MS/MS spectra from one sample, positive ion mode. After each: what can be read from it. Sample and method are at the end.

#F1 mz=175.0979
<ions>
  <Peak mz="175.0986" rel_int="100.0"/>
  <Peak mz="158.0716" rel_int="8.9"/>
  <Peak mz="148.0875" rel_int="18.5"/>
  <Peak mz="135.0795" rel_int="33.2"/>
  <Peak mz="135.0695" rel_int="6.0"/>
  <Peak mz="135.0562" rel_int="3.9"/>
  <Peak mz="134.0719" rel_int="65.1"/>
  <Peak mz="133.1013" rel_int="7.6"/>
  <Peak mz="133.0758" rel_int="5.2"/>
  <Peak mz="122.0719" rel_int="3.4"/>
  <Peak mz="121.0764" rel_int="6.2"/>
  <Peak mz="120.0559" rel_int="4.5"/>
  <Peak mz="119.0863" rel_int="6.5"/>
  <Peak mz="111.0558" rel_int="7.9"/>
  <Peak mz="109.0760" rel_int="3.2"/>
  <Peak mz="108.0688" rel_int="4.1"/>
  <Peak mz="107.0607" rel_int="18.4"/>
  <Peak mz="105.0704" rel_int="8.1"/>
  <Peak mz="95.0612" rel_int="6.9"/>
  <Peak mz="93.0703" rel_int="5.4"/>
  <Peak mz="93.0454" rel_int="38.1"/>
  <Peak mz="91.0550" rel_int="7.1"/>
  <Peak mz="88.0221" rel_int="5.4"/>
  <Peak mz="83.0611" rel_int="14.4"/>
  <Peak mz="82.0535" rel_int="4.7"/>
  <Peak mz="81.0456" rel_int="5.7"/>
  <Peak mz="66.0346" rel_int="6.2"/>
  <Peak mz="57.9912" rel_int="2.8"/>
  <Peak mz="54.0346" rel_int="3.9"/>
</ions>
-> Fragments: 158.0716 C9H8N3+, 148.0875 C8H10N3+, 134.0719 C7H8N3+, 107.0607 C6H7N2+, 93.0454 C5H5N2+, 83.0611 C4H7N2+. Ion formula C9H11N4+; adduct and structure open. Elutes at 5.4 min.

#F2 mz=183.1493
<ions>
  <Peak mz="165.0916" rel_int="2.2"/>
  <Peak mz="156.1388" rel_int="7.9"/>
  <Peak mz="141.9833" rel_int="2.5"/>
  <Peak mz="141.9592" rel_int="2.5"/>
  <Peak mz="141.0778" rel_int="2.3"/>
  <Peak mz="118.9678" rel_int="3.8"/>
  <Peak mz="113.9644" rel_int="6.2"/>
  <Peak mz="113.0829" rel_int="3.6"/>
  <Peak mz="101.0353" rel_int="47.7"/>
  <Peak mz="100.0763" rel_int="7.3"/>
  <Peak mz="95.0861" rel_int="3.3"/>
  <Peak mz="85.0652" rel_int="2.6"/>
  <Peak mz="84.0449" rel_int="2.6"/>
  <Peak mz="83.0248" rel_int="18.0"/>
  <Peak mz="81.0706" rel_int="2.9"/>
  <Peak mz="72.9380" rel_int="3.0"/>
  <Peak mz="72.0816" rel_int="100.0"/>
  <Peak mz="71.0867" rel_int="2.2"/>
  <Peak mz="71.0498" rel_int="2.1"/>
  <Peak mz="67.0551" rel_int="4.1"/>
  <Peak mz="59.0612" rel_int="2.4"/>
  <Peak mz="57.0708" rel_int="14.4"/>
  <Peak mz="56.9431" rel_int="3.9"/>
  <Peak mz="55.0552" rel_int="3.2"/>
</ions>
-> Main product ions: 83.0248 C3H3N2O+, 72.0816 C4H10N+. Ion formula C10H19N2O+; adduct and structure open. Elutes at 5.2 min.

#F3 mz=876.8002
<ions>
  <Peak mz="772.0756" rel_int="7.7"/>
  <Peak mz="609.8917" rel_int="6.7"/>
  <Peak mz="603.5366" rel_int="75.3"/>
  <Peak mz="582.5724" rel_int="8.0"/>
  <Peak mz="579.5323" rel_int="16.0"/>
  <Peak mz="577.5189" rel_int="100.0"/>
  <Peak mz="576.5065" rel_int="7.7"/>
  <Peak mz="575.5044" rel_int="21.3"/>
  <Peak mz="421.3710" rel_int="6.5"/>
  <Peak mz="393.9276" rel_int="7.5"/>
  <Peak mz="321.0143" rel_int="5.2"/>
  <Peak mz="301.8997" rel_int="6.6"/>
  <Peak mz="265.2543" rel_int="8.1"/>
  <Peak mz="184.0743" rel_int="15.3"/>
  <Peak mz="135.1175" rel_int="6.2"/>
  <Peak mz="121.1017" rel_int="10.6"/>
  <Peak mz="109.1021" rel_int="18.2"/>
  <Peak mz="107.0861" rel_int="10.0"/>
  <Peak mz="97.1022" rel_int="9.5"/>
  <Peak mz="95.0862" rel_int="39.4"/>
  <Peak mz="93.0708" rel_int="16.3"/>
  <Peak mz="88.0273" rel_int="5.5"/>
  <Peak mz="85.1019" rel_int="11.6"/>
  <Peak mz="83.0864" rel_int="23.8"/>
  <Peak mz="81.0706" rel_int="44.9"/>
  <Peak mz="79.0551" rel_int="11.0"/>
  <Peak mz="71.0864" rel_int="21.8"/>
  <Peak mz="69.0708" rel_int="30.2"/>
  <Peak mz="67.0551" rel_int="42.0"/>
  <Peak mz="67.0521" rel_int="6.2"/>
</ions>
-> Main product ions: 603.5366 C39H71O4+, 95.0862 C7H11+, 81.0706 C6H9+, 67.0551 C5H7+. Lipid: TG 52:2 (C55H102O6, [M+NH4]+). Elutes at 5.3 min.

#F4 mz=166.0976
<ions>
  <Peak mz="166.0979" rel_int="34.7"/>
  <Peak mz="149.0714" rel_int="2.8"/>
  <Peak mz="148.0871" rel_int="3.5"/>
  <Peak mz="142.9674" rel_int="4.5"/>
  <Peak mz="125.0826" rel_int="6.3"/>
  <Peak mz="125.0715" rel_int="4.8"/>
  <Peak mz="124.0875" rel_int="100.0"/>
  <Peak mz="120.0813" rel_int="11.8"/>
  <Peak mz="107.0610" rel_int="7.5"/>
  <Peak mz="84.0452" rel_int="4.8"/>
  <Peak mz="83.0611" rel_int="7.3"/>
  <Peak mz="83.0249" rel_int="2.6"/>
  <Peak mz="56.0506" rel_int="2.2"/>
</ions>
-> Main product ions: 125.0715 C6H9N2O+, 124.0875 C6H10N3+, 107.0610 C6H7N2+, 83.0611 C4H7N2+. C8H12N3O+; most likely C8H11N3O as [M+H]+. No structure assigned. Elutes at 5.3 min.

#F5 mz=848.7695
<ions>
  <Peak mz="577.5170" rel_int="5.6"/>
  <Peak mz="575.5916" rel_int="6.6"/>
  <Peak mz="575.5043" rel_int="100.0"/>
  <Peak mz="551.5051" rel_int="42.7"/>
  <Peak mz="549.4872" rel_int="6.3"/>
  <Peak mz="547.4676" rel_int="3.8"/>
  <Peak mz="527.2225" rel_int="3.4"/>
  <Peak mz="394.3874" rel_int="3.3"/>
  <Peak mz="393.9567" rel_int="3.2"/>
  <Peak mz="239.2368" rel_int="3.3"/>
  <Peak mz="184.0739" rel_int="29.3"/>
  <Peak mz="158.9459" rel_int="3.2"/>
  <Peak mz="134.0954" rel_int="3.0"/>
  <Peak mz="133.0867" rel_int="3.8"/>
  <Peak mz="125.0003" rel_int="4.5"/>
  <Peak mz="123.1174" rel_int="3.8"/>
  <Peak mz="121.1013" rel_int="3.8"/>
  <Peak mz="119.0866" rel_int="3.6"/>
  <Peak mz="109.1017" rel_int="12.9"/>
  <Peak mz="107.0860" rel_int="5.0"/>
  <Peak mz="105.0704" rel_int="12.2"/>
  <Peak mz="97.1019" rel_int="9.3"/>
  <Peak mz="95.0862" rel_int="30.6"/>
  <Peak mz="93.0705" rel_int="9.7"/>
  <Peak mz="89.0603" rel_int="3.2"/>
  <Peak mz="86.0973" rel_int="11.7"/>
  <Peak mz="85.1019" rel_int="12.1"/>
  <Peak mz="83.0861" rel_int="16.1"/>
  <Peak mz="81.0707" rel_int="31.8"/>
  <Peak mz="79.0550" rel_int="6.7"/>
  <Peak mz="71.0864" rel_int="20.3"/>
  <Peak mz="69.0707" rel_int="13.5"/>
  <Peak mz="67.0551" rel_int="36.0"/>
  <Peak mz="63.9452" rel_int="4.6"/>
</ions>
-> Fragment formulas: 575.5043 C37H67O4+, 551.5051 C35H67O4+, 67.0551 C5H7+. Ion formula C53H102NO6+; adduct and structure open. Elutes at 5.3 min.

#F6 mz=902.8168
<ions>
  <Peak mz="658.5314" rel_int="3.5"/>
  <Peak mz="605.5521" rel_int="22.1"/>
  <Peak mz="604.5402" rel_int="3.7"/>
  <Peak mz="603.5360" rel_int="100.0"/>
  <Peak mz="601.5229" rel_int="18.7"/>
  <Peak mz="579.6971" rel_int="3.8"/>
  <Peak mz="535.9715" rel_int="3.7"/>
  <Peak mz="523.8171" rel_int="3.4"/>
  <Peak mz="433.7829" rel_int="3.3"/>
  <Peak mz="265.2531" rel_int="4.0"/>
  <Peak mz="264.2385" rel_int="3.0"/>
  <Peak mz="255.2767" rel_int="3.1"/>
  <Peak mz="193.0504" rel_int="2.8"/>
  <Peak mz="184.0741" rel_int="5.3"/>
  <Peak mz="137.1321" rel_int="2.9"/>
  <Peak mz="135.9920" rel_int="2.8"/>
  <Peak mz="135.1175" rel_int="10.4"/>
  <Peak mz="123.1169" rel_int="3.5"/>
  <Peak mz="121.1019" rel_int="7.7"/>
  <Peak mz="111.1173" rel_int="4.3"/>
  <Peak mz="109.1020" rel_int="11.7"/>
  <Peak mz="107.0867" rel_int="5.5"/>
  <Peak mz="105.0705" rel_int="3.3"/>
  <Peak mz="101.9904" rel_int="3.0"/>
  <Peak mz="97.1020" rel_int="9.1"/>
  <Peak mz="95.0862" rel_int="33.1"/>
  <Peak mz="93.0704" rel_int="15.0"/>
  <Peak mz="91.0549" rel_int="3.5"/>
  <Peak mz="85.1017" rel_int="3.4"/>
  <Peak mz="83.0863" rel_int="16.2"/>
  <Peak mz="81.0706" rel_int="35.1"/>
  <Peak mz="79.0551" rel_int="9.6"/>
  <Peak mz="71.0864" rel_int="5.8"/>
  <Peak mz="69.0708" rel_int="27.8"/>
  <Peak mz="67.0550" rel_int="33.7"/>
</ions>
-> Assigned ions: 603.5360 C39H71O4+, 95.0862 C7H11+, 81.0706 C6H9+, 67.0550 C5H7+. Level 3: TG 54:3 | C57H104O6 | [M+NH4]+. Only the total of carbons and double bonds is known. Elutes at 5.3 min.

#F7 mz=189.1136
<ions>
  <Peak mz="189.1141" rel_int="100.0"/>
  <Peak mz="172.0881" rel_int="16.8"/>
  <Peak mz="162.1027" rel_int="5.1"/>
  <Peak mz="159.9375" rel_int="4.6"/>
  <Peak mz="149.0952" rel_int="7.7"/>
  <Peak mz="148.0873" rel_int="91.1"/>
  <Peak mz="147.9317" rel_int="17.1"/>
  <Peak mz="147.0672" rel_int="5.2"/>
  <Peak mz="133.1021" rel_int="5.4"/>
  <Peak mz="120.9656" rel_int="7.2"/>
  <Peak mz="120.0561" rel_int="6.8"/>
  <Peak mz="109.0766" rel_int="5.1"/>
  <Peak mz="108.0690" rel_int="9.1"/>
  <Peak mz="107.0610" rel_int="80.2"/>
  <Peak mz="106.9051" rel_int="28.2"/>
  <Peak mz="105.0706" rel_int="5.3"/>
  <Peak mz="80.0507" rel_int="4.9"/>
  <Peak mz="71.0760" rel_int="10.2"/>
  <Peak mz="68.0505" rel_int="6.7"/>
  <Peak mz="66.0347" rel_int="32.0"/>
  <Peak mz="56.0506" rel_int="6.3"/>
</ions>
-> Assigned ions: 172.0881 C10H10N3+, 148.0873 C8H10N3+, 120.0561 C6H6N3+, 107.0610 C6H7N2+, 68.0505 C4H6N+, 66.0347 C4H4N+. Ion formula C10H13N4+; adduct and structure open. Elutes at 5.4 min.

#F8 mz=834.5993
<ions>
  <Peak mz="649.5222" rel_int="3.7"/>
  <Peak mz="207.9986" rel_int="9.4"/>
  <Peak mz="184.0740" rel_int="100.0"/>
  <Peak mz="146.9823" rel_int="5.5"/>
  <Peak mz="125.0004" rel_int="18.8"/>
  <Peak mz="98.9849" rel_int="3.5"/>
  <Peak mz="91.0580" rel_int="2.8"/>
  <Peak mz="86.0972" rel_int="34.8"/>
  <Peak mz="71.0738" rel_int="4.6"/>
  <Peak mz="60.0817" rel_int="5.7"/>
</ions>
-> [M+H]+ of PC 40:6, C48H84NO8P. Elutes at 5.4 min.

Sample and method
Source: Mus musculus
Mass spectrometer: Q Exactive Plus
Method: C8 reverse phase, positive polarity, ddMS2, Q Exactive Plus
Material: lung tissue
Treatment: uninfected control
Latitude and longitude as deposited: 35.19 N, 97.44 W
Extract: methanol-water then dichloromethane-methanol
Health: healthy
Dataset: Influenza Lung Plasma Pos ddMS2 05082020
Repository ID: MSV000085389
